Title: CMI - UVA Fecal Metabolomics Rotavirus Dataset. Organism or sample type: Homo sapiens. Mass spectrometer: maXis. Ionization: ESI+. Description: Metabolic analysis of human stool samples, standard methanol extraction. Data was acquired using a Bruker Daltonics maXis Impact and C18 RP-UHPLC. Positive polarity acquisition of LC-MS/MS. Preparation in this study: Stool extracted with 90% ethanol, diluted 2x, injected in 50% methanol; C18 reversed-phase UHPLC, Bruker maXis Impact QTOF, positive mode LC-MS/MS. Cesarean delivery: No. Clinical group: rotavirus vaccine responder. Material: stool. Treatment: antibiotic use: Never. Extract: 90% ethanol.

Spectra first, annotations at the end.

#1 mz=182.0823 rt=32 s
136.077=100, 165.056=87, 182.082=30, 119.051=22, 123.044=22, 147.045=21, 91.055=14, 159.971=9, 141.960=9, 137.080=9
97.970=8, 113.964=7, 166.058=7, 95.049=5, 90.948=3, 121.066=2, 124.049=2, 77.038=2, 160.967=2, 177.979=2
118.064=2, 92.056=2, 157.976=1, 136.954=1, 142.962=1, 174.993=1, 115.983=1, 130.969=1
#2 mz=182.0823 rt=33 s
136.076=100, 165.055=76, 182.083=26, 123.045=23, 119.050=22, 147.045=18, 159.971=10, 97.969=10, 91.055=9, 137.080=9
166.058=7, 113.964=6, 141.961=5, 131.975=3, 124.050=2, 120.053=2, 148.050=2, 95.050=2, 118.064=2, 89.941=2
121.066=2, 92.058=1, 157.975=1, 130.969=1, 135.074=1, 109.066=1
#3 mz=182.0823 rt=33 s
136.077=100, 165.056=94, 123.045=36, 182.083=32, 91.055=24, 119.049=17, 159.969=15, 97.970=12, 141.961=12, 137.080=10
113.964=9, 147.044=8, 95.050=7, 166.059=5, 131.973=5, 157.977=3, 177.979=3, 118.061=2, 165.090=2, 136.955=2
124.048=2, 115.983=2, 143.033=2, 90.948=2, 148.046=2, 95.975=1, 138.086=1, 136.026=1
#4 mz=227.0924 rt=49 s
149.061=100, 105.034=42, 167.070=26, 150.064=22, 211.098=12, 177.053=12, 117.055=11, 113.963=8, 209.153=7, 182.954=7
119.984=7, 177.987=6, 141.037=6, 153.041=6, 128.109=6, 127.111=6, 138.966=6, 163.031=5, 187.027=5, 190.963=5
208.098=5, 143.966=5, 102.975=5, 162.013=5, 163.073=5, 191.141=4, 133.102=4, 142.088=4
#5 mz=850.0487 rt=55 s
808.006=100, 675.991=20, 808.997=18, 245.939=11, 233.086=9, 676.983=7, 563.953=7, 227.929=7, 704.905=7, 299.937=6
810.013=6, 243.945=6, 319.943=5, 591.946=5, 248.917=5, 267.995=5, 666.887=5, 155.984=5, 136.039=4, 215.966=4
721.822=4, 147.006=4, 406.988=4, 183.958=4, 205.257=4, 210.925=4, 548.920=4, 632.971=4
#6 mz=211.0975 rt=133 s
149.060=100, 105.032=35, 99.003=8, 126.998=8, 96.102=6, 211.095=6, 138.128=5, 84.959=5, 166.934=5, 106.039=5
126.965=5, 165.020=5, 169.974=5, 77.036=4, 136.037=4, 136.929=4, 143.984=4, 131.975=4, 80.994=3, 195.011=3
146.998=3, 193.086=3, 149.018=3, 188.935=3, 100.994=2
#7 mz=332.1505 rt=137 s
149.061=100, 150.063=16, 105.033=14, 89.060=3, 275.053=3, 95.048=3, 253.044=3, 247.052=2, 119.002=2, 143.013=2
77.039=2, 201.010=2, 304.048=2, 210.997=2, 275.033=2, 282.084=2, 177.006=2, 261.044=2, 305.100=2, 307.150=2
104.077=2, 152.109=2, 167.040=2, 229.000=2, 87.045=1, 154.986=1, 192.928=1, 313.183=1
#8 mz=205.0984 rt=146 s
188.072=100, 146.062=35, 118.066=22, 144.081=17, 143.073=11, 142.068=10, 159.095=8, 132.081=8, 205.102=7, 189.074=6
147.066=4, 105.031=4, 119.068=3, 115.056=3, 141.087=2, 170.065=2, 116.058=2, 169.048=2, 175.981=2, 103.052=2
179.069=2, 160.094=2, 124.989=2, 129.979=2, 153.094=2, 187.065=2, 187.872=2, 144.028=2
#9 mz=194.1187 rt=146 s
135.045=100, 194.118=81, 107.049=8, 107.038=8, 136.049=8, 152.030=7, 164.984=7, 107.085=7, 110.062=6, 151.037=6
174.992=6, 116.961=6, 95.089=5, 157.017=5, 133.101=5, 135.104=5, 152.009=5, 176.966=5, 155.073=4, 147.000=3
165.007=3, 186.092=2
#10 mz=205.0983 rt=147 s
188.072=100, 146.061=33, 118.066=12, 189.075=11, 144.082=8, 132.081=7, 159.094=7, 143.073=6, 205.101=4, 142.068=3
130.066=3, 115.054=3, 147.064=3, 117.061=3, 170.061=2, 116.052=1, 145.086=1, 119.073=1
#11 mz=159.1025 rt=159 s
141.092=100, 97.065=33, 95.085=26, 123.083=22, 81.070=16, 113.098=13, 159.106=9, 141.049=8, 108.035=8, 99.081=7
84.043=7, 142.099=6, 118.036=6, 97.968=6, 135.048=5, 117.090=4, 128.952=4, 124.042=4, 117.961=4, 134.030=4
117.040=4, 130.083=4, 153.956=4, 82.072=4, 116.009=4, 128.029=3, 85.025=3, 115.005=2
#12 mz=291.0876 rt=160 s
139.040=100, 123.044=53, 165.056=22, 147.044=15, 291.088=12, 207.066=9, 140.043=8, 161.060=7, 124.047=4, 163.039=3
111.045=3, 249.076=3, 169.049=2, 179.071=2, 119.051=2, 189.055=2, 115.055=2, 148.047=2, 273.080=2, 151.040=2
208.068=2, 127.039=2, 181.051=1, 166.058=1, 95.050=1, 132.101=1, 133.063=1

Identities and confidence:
1 (182.0823): Ion formula C9H12NO3+; adduct and structure open. Class: Carboxylic acids and derivatives.
Fragment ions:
- 91.055 = C7H7+ (C2H5NO3 lost)
- 95.049 = C6H7O+ (C3H5NO2 lost)
- 119.051 = C8H7O+ (CH5NO2 lost)
- 123.044 = C7H7O2+ (C2H5NO lost)
- 136.077 = C8H10NO+ (CH2O2 lost)
- 147.045 = C9H7O2+ (H2O + NH3 lost)
- 165.056 = C9H9O3+ (NH3 lost)
- 182.082 = C9H12NO3+ precursor
2 (182.0823): Ion formula C9H12NO3+; adduct and structure open. Class: Carboxylic acids and derivatives. Confidence 1.00.
Fragment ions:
- 91.055 = C7H7+ (C2H5NO3 lost)
- 119.050 = C8H7O+ (CH5NO2 lost)
- 123.045 = C7H7O2+ (C2H5NO lost)
- 136.076 = C8H10NO+ (CH2O2 lost)
- 147.045 = C9H7O2+ (H2O + NH3 lost)
- 165.055 = C9H9O3+ (NH3 lost)
- 182.083 = C9H12NO3+ precursor
3 (182.0823): Level 4: C9H12NO3+.
Fragment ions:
- 91.055 = C7H7+ (C2H5NO3 lost)
- 95.050 = C6H7O+ (C3H5NO2 lost)
- 119.049 = C8H7O+ (CH5NO2 lost)
- 123.045 = C7H7O2+ (C2H5NO lost)
- 136.077 = C8H10NO+ (CH2O2 lost)
- 147.044 = C9H7O2+ (H2O + NH3 lost)
- 165.056 = C9H9O3+ (NH3 lost)
- 182.083 = C9H12NO3+ precursor
4 (227.0924): Ion formula C11H15O5+; adduct and structure open.
Possible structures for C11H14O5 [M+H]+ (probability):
- Genipin, COC(=O)C1=COC(O)C2C(CO)=CCC12: 10%
- COC(=O)C1=COC(O)C2(O)C(C)C=CC12: 8%
- COC(=O)CC(O)c1ccc(OC)cc1O: 4%
- something else: 78%
Fragment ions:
- 105.034 = C7H5O+
- 117.055 = C5H9O3+
- 127.111 = C8H15O+ (C3O4 lost)
- 149.061 = C9H9O2+ (C2H6O3 lost)
- 167.070 = C9H11O3+ (C2H4O2 lost)
5 (850.0487): No confident match or formula.
6 (211.0975): C11H15O4+; most likely C11H14O4 as [M+H]+. No structure assigned. Confidence 0.90.
Possible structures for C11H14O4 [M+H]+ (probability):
- 2-(2-Hydroxyethoxy)ethyl benzoate, O=C(OCCOCCO)c1ccccc1: 29%
- something else: 71%
Fragment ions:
- 149.060 = C9H9O2+ (C2H6O2 lost)
- 211.095 = C11H15O4+ precursor
7 (332.1505): [M+NH4]+ of C18H18O5: Diethylene glycol dibenzoate, O=C(OCCOCCOC(=O)c1ccccc1)c1ccccc1. Confidence 0.94.
Possible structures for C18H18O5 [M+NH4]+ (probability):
- Diethylene glycol dibenzoate, O=C(OCCOCCOC(=O)c1ccccc1)c1ccccc1: 94%
- something else: 6%
Fragment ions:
- 105.033 = C7H5O+ benzoyl
- 149.061 = C9H9O2+ (piece *CCOC(=O)c1ccccc1)
8 (205.0984): C11H12N2O2, [M+H]+: Tryptophan or an isomer (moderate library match). NC(Cc1c[nH]c2ccccc12)C(=O)O Ambiguous: O=C(O)CNCc1c[nH]c2ccccc12 fits too.
Fragment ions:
- 118.066 = C8H8N+ (C3H5NO2 lost)
- 132.081 = C9H10N+ (C2H3NO2 lost)
- 144.081 = C10H10N+ (CH3NO2 lost)
- 146.062 = C9H8NO+ (C2H5NO lost)
- 188.072 = C11H10NO2+ (NH3 lost)
9 (194.1187): Ion formula C11H16NO2+; adduct and structure open.
Fragment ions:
- 107.049 = C7H7O+ (C4H9NO lost)
- 107.085 = C8H11+ (C3H5NO2 lost)
- 133.101 = C10H13+ (CH3NO2 lost)
- 135.045 = C8H7O2+ (C3H9N lost)
- 194.118 = C11H16NO2+ precursor
10 (205.0983): Tryptophan, C11H12N2O2, [M+H]+, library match (level 2). SMILES NC(Cc1c[nH]c2ccccc12)C(=O)O Ambiguous: O=C(O)CNCc1c[nH]c2ccccc12 fits too. (Indoles and derivatives).
Fragment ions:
- 115.054 = C9H7+ (C2H6N2O2 lost)
- 118.066 = C8H8N+ (C3H5NO2 lost)
- 130.066 = C9H8N+ (C2H5NO2 lost)
- 132.081 = C9H10N+ (C2H3NO2 lost)
- 144.082 = C10H10N+ (CH3NO2 lost)
- 146.061 = C9H8NO+ (C2H5NO lost)
- 170.061 = C11H8NO+ (H2O + NH3 lost)
- 188.072 = C11H10NO2+ (NH3 lost)
11 (159.1025): C8H15O3+; most likely C8H14O3 as [M+H]+. No structure assigned.
Possible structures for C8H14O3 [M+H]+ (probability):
- 7-keto-n-caprylic acid, CC(=O)CCCCCC(=O)O: 10%
- something else: 90%
Fragment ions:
- 81.070 = C6H9+ (C2H6O3 lost)
- 95.085 = C7H11+ (CH2O2 + H2O lost)
- 97.065 = C6H9O+ (C2H6O2 lost)
- 99.081 = C6H11O+ (C2H4O2 lost)
- 113.098 = C7H13O+ (CH2O2 lost)
- 141.092 = C8H13O2+ (H2O lost)
12 (291.0876): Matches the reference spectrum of epicatechin. Formula C15H14O6, ion [M+H]+, structure Oc1cc(O)c2c(c1)OC(c1ccc(O)c(O)c1)C(O)C2. The spectrum does not separate it from 3`,4,4`,5,7-Pentahydroxyflavan (Oc1cc(O)c2c(c1)OC(c1ccc(O)c(O)c1)CC2O). (Flavonoids).
Fragment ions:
- 95.050 = C6H7O+
- 119.051 = C8H7O+
- 123.044 = C7H7O2+
- 139.040 = C7H7O3+
- 147.044 = C9H7O2+
- 151.040 = C8H7O3+
- 161.060 = C10H9O2+
- 163.039 = C9H7O3+
- 165.056 = C9H9O3+
- 169.049 = C8H9O4+
- 179.071 = C10H11O3+
- 181.051 = C9H9O4+
- 189.055 = C11H9O3+
- 207.066 = C11H11O4+ (C4H4O2 lost)
- 249.076 = C13H13O5+ (C2H2O lost)
- 291.088 = C15H15O6+ precursor
